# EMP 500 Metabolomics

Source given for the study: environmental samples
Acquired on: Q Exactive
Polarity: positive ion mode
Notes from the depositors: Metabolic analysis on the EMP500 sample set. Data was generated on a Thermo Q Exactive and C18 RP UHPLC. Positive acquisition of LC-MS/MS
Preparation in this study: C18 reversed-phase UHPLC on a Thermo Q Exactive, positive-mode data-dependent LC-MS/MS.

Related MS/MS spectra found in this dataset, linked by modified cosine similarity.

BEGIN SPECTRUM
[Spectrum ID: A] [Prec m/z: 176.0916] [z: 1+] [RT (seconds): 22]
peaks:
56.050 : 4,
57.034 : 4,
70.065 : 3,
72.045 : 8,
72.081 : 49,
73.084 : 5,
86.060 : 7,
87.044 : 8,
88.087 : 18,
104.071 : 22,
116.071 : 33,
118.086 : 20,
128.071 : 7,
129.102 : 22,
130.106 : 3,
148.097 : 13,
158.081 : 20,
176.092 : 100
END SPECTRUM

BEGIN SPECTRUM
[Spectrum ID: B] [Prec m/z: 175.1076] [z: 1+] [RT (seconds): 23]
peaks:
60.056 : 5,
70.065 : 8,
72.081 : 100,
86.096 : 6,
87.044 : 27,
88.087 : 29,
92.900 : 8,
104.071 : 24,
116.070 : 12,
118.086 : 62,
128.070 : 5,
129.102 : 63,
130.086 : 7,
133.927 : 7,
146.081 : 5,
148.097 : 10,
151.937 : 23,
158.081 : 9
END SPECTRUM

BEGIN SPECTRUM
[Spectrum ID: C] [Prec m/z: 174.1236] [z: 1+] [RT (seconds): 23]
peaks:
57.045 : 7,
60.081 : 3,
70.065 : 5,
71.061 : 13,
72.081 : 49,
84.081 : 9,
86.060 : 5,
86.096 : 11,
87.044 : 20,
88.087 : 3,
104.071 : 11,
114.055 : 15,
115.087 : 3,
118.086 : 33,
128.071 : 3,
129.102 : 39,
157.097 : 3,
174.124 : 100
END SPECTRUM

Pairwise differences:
A - B: 0.984 (+O -HN)
B - C: 0.984 (+O -HN)

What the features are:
B: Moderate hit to Gly-Val, CC(C)C(NC(=O)CN)C(=O)O; C7H14N2O3 as [M+H]+. The formula is firmer than the structure.
A: Ion C7H14NO4+, likely [M+H]+ of C7H13NO4; structure open.
C: Ion C7H16N3O2+, likely [M+H]+ of C7H15N3O2; structure open. Likely class: Carboxylic acids and derivatives.
